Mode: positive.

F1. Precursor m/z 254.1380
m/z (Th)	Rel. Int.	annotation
145.101	0.18	C11H13+ (C2H7NO4 lost)
163.075	0.27	C10H11O2+ (C3H9NO2 lost)
173.096	0.10	C12H13O+ (CH7NO3 lost)
191.107	1.00	C12H15O2+ (CH5NO2 lost)
212.078	0.07
219.101	0.85	C13H15O3+ (H2O + NH3 lost)
254.139	0.46	C13H20NO4+ precursor
Result: Ibuprofen carboxy acid, CC(Cc1ccc(C(C)C(=O)O)cc1)C(=O)O; C13H16O4, [M+NH4]+. No standard was run. Likely class: Phenylpropanoic acids. RT 205 s.
Ranked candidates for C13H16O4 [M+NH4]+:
- Ibuprofen carboxy acid, CC(Cc1ccc(C(C)C(=O)O)cc1)C(=O)O (91%)
- none of these (9%)

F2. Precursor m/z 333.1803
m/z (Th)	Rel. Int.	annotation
120.081	0.06	C8H10N+
162.091	0.06	C10H12NO+ (C8H13NO3 lost)
228.125	0.04
243.149	0.06	C15H19N2O+ (C3H6O3 lost)
245.128	0.09	C14H17N2O2+ (C4H8O2 lost)
257.165	1.00	C16H21N2O+ (C2H4O3 lost)
260.152	0.06
301.154	0.27	C17H21N2O3+ (CH4O lost)
302.162	0.10
333.181	0.52	C18H25N2O4+ precursor
Result: C18H25N2O4+; most likely C18H24N2O4 as [M+H]+. No structure assigned. RT 209 s.

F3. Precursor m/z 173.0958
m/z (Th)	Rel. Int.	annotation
55.019	0.05	C3H3O+ (C9H10 lost)
67.055	0.03	C5H7+ (C7H6O lost)
70.066	0.02
86.097	0.04
90.904	0.02
91.055	0.06	C7H7+ (C5H6O lost)
105.070	0.07	C8H9+ (C4H4O lost)
115.055	0.04	C9H7+ (C3H6O lost)
117.070	0.53	C9H9+ (C3H4O lost)
122.019	0.02
129.069	0.04	C10H9+ (C2H4O lost)
130.077	0.05
131.086	0.13	C10H11+ (C2H2O lost)
131.930	0.03
137.095	0.04
143.085	0.03	C11H11+ (CH2O lost)
145.064	0.05	C10H9O+ (C2H4 lost)
145.101	0.27	C11H13+ (CO lost)
149.940	0.06
150.014	0.04
153.070	0.05
154.122	0.09
155.085	0.29	C12H11+ (H2O lost)
155.126	0.06
158.072	0.10	C11H10O+•
173.096	1.00	C12H13O+ precursor
Result: The ion is C12H13O+. RT 210 s.

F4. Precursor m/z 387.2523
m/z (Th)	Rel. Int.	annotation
55.055	0.11	C4H7+
69.070	0.09	C5H9+
81.070	0.10	C6H9+
83.086	0.07	C6H11+
93.070	0.10	C7H9+
95.086	0.08	C7H11+
97.065	0.10	C6H9O+
99.044	0.16	C5H7O2+
101.060	0.07	C5H9O2+
107.086	0.10	C8H11+
119.086	0.09	C9H11+
126.091	0.07
133.101	0.16	C10H13+
145.101	0.10	C11H13+
147.117	0.11	C11H15+
157.101	0.09	C12H13+
159.117	0.10	C12H15+
164.071	0.12
171.117	0.10	C13H15+
173.132	0.16	C13H17+
182.081	0.21
185.133	0.09	C14H17+
191.106	0.09	C12H15O2+ (C12H20O2 lost)
199.112	0.07	C14H15O+ (C10H20O3 lost)
209.132	0.11	C16H17+ (C8H18O4 lost)
213.164	0.45	C16H21+ (C8H14O4 lost)
227.143	0.07	C16H19O+ (C8H16O3 lost)
245.153	0.07	C16H21O2+ (C8H14O2 lost)
273.185	0.12	C18H25O2+ (C6H10O2 lost)
286.193	0.30	C19H26O2+•
287.201	0.09	C19H27O2+ (C5H8O2 lost)
327.231	0.07	C22H31O2+ (C2H4O2 lost)
333.220	0.29	C24H29O+ (3 H2O lost)
351.231	0.46	C24H31O2+ (2 H2O lost)
369.242	0.26	C24H33O3+ (H2O lost)
387.252	1.00	C24H35O4+ precursor
Result: Formula only (level 4): ion C24H35O4+; adduct uncertain. RT 216 s.

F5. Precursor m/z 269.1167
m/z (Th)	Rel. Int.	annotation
107.049	0.06	C7H7O+ (C10H10O2 lost)
121.065	0.11	C8H9O+ (C9H8O2 lost)
175.075	1.00	C11H11O2+ (C6H6O lost)
251.107	0.45	C17H15O2+ (H2O lost)
269.117	0.74	C17H17O3+ precursor
Result: The ion is C17H17O3+. RT 218 s.

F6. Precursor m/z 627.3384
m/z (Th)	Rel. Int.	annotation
83.086	0.06	C6H11+
126.091	0.10	C7H12NO+
166.086	0.04	C9H12NO2+
168.101	0.04	C9H14NO2+
180.102	0.11	C10H14NO2+
181.097	0.06	C9H13N2O2+
287.138	0.05	C16H19N2O3+
291.170	0.07	C16H23N2O3+
292.118	0.04	C15H18NO5+
299.139	0.12	C17H19N2O3+
301.154	0.09	C17H21N2O3+
303.170	0.05	C17H23N2O3+
343.165	0.07	C19H23N2O4+
359.160	0.18	C19H23N2O5+
361.176	0.06	C19H25N2O5+
377.170	1.00	C19H25N2O6+
424.221	0.05
466.233	0.29	C26H32N3O5+ (C7H15NO3 lost)
484.244	0.15	C26H34N3O6+ (C7H13NO2 lost)
502.254	0.43	C26H36N3O7+ (C7H11NO lost)
591.317	0.08	C33H43N4O6+ (2 H2O lost)
Result: C33H47N4O8+; most likely C33H46N4O8 as [M+H]+. No structure assigned. Likely class: Tetrapyrroles and derivatives. RT 218 s.

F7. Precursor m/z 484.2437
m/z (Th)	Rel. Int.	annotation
152.071	0.08	C8H10NO2+
164.070	0.07	C9H10NO2+
166.086	0.09	C9H12NO2+
180.102	0.17	C10H14NO2+
194.081	0.05	C10H12NO3+
271.144	0.07	C16H19N2O2+
299.140	0.05	C17H19N2O3+ (C9H15NO3 lost)
303.170	0.08	C17H23N2O3+ (C9H11NO3 lost)
331.165	0.28	C18H23N2O4+ (C8H11NO2 lost)
359.160	1.00	C19H23N2O5+ (C7H11NO lost)
Result: C26H34N3O6+; most likely C26H33N3O6 as [M+H]+. No structure assigned. Likely class: Tetrapyrroles and derivatives. RT 219 s.

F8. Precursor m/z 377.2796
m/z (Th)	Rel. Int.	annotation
55.055	0.05	C4H7+
67.055	0.11	C5H7+
69.071	0.07	C5H9+
70.066	0.06	C4H8N+
72.081	0.60	C4H10N+
79.055	0.12	C6H7+
81.071	0.08	C6H9+
89.108	0.05	C4H13N2+
93.070	0.11	C7H9+
95.086	0.10	C7H11+
107.086	0.12	C8H11+
109.101	0.10	C8H13+
119.086	0.05	C9H11+
121.101	0.17	C9H13+
145.101	0.05	C11H13+
147.081	0.10	C10H11O+
151.075	0.07	C9H11O2+
163.075	0.07	C10H11O2+
169.101	0.06	C13H13+
173.096	0.06	C12H13O+
175.076	0.07	C11H11O2+
183.117	0.06	C14H15+ (C8H22N2O3 lost)
187.112	0.07	C13H15O+ (C9H22N2O2 lost)
201.091	0.09	C13H13O2+ (C9H24N2O lost)
203.107	0.05	C13H15O2+ (C9H22N2O lost)
206.117	0.05	C12H16NO2+ (C10H21NO lost)
215.107	0.10
225.163	0.12
243.174	0.18	C17H23O+ (C5H14N2O2 lost)
252.122	0.05
253.158	0.11
271.169	0.16
288.195	0.09	C18H26NO2+ (C4H11NO lost)
342.242	0.36	C22H32NO2+ (H2O + NH3 lost)
359.269	1.00	C22H35N2O2+ (H2O lost)
377.280	0.32	C22H37N2O3+ precursor
Result: C22H37N2O3+; most likely C22H36N2O3 as [M+H]+. No structure assigned. RT 223 s.

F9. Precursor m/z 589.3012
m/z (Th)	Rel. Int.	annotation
86.097	0.08	C5H12N+
126.091	0.05	C7H12NO+
180.102	0.12	C10H14NO2+
297.127	0.08
299.139	0.05	C17H19N2O3+
343.127	0.21
346.191	0.05	C22H24N3O+
348.207	0.05	C22H26N3O+
379.026	0.05
390.180	0.19	C23H24N3O3+ (C10H17NO3 lost)
392.197	0.09	C23H26N3O3+ (C10H15NO3 lost)
404.197	0.06	C24H26N3O3+ (C9H15NO3 lost)
406.211	0.18	C21H30N2O6+•
420.226	0.10
447.212	0.05
450.201	0.30	C25H28N3O5+ (C8H13NO lost)
464.217	1.00	C26H30N3O5+ (C7H11NO lost)
465.226	0.86
466.234	0.32	C26H32N3O5+ (C7H9NO lost)
589.303	0.37	C33H41N4O6+ precursor
Result: C33H41N4O6+; most likely C33H40N4O6 as [M+H]+. No structure assigned. Likely class: Tetrapyrroles and derivatives. RT 223 s.
Ranked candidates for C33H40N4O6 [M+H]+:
- CCC1=C(C)C(=CC2=NC(=Cc3[nH]c(CC4NC(=O)C(C)=C4CC)c(C)c3CCC(=O)O)C(CCC(=O)O)=C2C)NC1=O (in silico) (14%)
- none of these (86%)

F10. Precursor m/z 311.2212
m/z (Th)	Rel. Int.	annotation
55.055	0.10	C4H7+
67.055	0.25	C5H7+
69.071	0.16	C5H9+
79.055	0.16	C6H7+
81.070	0.48	C6H9+
83.086	0.16	C6H11+
91.055	0.13	C7H7+
93.070	0.25	C7H9+
95.086	0.40	C7H11+
97.102	0.17	C7H13+
105.071	0.10	C8H9+
107.086	0.23	C8H11+
109.102	0.21	C8H13+
110.072	0.10
111.081	0.10	C7H11O+
119.086	0.10	C9H11+ (C9H20O4 lost)
121.101	0.29	C9H13+ (C9H18O4 lost)
126.092	0.09
131.086	0.14	C10H11+ (C8H20O4 lost)
133.101	0.24	C10H13+ (C8H18O4 lost)
135.117	0.11	C10H15+ (C8H16O4 lost)
139.112	0.12	C9H15O+ (C9H16O3 lost)
145.102	0.13	C11H13+ (C7H18O4 lost)
147.116	0.15	C11H15+ (C7H16O4 lost)
149.097	0.11	C10H13O+ (C8H18O3 lost)
153.092	0.16	C9H13O2+ (C9H18O2 lost)
159.117	0.13	C12H15+ (C6H16O4 lost)
167.106	0.18	C10H15O2+ (C8H16O2 lost)
173.133	0.10
177.128	0.09	C12H17O+ (C6H14O3 lost)
239.180	0.10	C18H23+ (H8O4 lost)
247.206	0.09	C17H27O+ (CH2O2 + H2O lost)
257.189	0.14
265.216	0.09	C17H29O2+ (CH2O2 lost)
275.200	0.85	C18H27O2+ (2 H2O lost)
293.211	1.00	C18H29O3+ (H2O lost)
Result: The ion is C18H31O4+. Likely class: Fatty Acyls. RT 224 s.

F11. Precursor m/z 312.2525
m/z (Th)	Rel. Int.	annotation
55.055	0.10	C4H7+
60.045	0.06	C2H6NO+
61.016	0.05
67.055	0.07	C5H7+
69.071	0.06	C5H9+
70.066	0.07	C4H8N+
71.057	0.05
75.898	0.04
81.071	0.07	C6H9+
83.086	0.08	C6H11+
93.070	0.12	C7H9+
95.086	0.12	C7H11+
97.101	0.07	C7H13+
119.086	0.05	C9H11+ (C9H23NO3 lost)
126.091	0.14	C7H12NO+ (C11H22O2 lost)
154.159	0.06	C10H20N+ (C8H14O3 lost)
168.138	0.06	C10H18NO+ (C8H16O2 lost)
198.148	0.07	C11H20NO2+ (C7H14O lost)
276.232	0.11	C18H30NO+ (2 H2O lost)
277.217	0.10	C18H29O2+ (H2O + NH3 lost)
294.243	0.35	C18H32NO2+ (H2O lost)
312.253	1.00	C18H34NO3+ precursor
Result: The ion is C18H34NO3+. RT 229 s.

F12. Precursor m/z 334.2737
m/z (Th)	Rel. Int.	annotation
58.066	0.12	C3H8N+
81.070	0.02	C6H9+
91.055	0.43	C7H7+
119.086	0.02	C9H11+
166.086	0.03	C9H12NO2+ (C12H24 lost)
180.102	0.02	C10H14NO2+ (C11H22 lost)
242.211	0.22	C14H28NO2+ (C7H8 lost)
334.274	1.00	C21H36NO2+ precursor
Result: C21H36NO2+; most likely C21H36NO2 as [M]+. No structure assigned. Likely class: Benzene and substituted derivatives. RT 230 s.
Ranked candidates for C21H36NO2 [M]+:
- C[N+](C)(CCCCCCCCCCCC(=O)O)Cc1ccccc1 (in silico) (20%)
- none of these (80%)

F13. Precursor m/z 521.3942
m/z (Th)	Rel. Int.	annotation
81.071	0.04	C6H9+
83.086	0.03	C6H11+
84.081	0.57	C5H10N+
95.086	0.05	C7H11+
107.086	0.04	C8H11+
109.102	0.02	C8H13+
119.086	0.03	C9H11+
121.102	0.05	C9H13+
123.117	0.03	C9H15+
125.097	0.03	C8H13O+
128.071	0.04	C6H10NO2+
129.102	0.53	C6H13N2O+
130.086	0.33	C6H12NO2+
133.102	0.04	C10H13+
135.117	0.06	C10H15+
147.113	0.34	C6H15N2O2+
149.133	0.02	C11H17+
159.117	0.04	C12H15+
161.134	0.03
173.133	0.03	C13H17+
185.134	0.04	C14H17+
199.148	0.04	C15H19+
201.164	0.04	C15H21+
211.148	0.05	C16H19+
215.180	0.03	C16H23+
225.164	0.04	C17H21+
227.180	0.03	C17H23+
229.159	0.04	C16H21O+
297.221	0.04
321.257	0.11
339.269	0.09
390.300	0.06	C24H40NO3+ (C6H13NO2 lost)
467.364	0.03	C30H47N2O2+ (3 H2O lost)
485.374	0.37	C30H49N2O3+ (2 H2O lost)
503.385	0.45	C30H51N2O4+ (H2O lost)
521.395	1.00	C30H53N2O5+ precursor
Result: C30H53N2O5+; most likely C30H52N2O5 as [M+H]+. No structure assigned. Likely class: Steroids and steroid derivatives. RT 231 s.

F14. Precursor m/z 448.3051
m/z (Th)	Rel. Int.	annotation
55.055	0.09
76.040	0.34	C2H6NO2+
81.071	0.07	C6H9+
83.086	0.08
85.065	0.07	C5H9O+
93.070	0.06	C7H9+
95.086	0.07	C7H11+
105.071	0.07	C8H9+
107.086	0.09	C8H11+
109.102	0.07	C8H13+
119.086	0.08	C9H11+
121.101	0.08	C9H13+
126.092	0.09
133.101	0.06	C10H13+
135.117	0.07	C10H15+
145.102	0.08	C11H13+
158.081	0.29	C7H12NO3+ from *C(C)CCC(=O)NCC(=O)O
159.117	0.13	C12H15+
161.132	0.06	C12H17+
171.117	0.12	C13H15+
185.133	0.12	C14H17+
197.132	0.08	C15H17+
199.149	0.13	C15H19+
209.132	0.26	C16H17+
211.149	0.10	C16H19+
213.164	0.23	C16H21+
223.148	0.06	C17H19+
225.164	0.07	C17H21+
227.143	0.20	C16H19O+
227.180	0.13	C17H23+
237.164	0.06	C18H21+
241.194	0.08
319.242	0.35	C24H31+ (C2H11NO5 lost)
337.252	0.75	C24H33O+ (C2H9NO4 lost)
412.285	1.00	C26H38NO3+ (2 H2O lost)
430.292	0.12
Result: [M+H-H2O]+ of glycocholic acid (C26H43NO6); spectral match. CC(CCC(=O)NCC(=O)O)C1CCC2C3C(O)CC4CC(O)CCC4(C)C3CC(O)C12C. Class: Steroids and steroid derivatives. RT 233 s.

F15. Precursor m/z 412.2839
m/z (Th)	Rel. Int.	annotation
76.040	0.50	C2H6NO2+
81.071	0.15	C6H9+
93.070	0.09	C7H9+
95.086	0.15	C7H11+
105.070	0.13	C8H9+
107.086	0.13	C8H11+
109.102	0.13	C8H13+
119.086	0.11	C9H11+
121.102	0.10	C9H13+
133.101	0.14	C10H13+
145.101	0.11	C11H13+
147.117	0.10	C11H15+
157.101	0.08	C12H13+
158.081	0.29	C7H12NO3+
159.117	0.18	C12H15+
161.132	0.11	C12H17+
171.117	0.10	C13H15+
183.117	0.12	C14H15+
185.132	0.11	C14H17+
199.148	0.18	C15H19+
209.132	0.42	C16H17+
211.148	0.12	C16H19+
213.163	0.23	C16H21+ (C10H17NO3 lost)
217.195	0.08	C16H25+ (C10H13NO3 lost)
225.164	0.13	C17H21+ (C9H17NO3 lost)
227.143	0.33	C16H19O+ (C10H19NO2 lost)
227.179	0.19	C17H23+ (C9H15NO3 lost)
229.159	0.10	C16H21O+ (C10H17NO2 lost)
234.222	0.33	C16H28N+ (C10H10O3 lost)
237.164	0.07	C18H21+ (C8H17NO3 lost)
241.158	0.08	C17H21O+ (C9H17NO2 lost)
241.195	0.10	C18H25+ (C8H13NO3 lost)
295.241	0.11	C22H31+ (C4H7NO3 lost)
319.242	0.57	C24H31+ (C2H7NO3 lost)
337.252	1.00	C24H33O+ (C2H5NO2 lost)
412.283	0.99	C26H38NO3+ precursor
Result: The ion is C26H38NO3+. Likely class: Steroids and steroid derivatives. RT 234 s.

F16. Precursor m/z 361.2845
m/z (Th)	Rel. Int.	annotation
67.055	0.17	C5H7+
69.070	0.06	C5H9+
70.066	0.05	C4H8N+
72.081	0.64	C4H10N+
81.070	0.18	C6H9+
95.086	0.08	C7H11+
107.086	0.05	C8H11+
109.101	0.08	C8H13+
119.086	0.07	C9H11+
121.101	0.05	C9H13+
123.117	0.08	C9H15+
126.091	0.04	C7H12NO+
129.070	0.07	C10H9+
131.086	0.05	C10H11+
143.085	0.05	C11H11+
145.101	0.05	C11H13+
147.081	0.19	C10H11O+
151.076	0.12	C9H11O2+
161.096	0.07	C11H13O+
163.075	0.14	C10H11O2+ (C12H26N2 lost)
171.117	0.04	C13H15+ (C9H22N2O2 lost)
175.076	0.12	C11H11O2+ (C11H26N2 lost)
175.112	0.07	C12H15O+ (C10H22N2O lost)
185.132	0.05	C14H17+ (C8H20N2O2 lost)
189.091	0.05	C12H13O2+ (C10H24N2 lost)
189.127	0.04	C13H17O+ (C9H20N2O lost)
194.118	0.06	C11H16NO2+ (C11H21N lost)
203.107	0.08	C13H15O2+ (C9H22N2 lost)
227.180	0.11	C17H23+ (C5H14N2O2 lost)
236.165	0.04	C14H22NO2+ (C8H15N lost)
245.190	0.19	C17H25O+ (C5H12N2O lost)
255.174	0.10
273.184	0.18	C18H25O2+ (C4H12N2 lost)
290.212	0.15	C18H28NO2+ (C4H9N lost)
344.258	0.63	C22H34NO2+ (NH3 lost)
361.285	1.00	C22H37N2O2+ precursor
Result: The ion is C22H37N2O2+. RT 237 s.

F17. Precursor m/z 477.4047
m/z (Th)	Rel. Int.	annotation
81.070	0.03	C6H9+
84.081	0.06	C5H10N+
86.097	0.43	C5H12N+
100.076	0.02	C5H10NO+
103.123	0.10	C5H15N2+
121.102	0.02	C9H13+
147.117	0.03	C11H15+
168.138	0.03	C10H18NO+
185.165	0.03	C10H21N2O+
201.162	0.03
215.180	0.03	C16H23+
321.258	0.02
339.266	0.02	C19H35N2O3+ (C10H18 lost)
424.359	0.04	C29H46NO+ (2 H2O + NH3 lost)
441.384	0.49	C29H49N2O+ (2 H2O lost)
459.394	0.40	C29H51N2O2+ (H2O lost)
477.405	1.00	C29H53N2O3+ precursor
Result: C29H53N2O3+; most likely C29H52N2O3 as [M+H]+. No structure assigned. Likely class: Steroids and steroid derivatives. RT 238 s.
Ranked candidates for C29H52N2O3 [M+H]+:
- CC(CCC(=O)NCCCCCN)C1CCC2C3CC(O)C4CC(O)CCC4(C)C3CCC12C (in silico) (19%)
- none of these (81%)

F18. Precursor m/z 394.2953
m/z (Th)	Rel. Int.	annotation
67.055	0.22	C5H7+
70.066	0.08	C4H8N+
78.016	0.05
81.071	0.18	C6H9+
83.086	0.08	C6H11+
86.097	0.05	C5H12N+
91.055	0.10	C7H7+
95.086	0.16	C7H11+
109.102	0.06	C8H13+
121.101	0.09	C9H13+
123.104	0.08
126.092	0.09	C7H12NO+
130.837	0.06
133.102	0.10	C10H13+
148.882	0.06
161.133	0.06	C12H17+
234.221	1.00	C16H28N+ (C7H12O4 lost)
334.273	0.07	C21H36NO2+ (C2H4O2 lost)
Result: Best ion formula, uncertain: C23H40NO4+. RT 242 s.

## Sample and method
Species: Homo sapiens
MS platform: Q Exactive
This injection: material: feces; treatment: anti-inflammatory diet; time: visit T1; extract: methanol-water (1:1); clinical group: rheumatoid arthritis; method: C18 reverse phase, ESI positive, Q Exactive
Data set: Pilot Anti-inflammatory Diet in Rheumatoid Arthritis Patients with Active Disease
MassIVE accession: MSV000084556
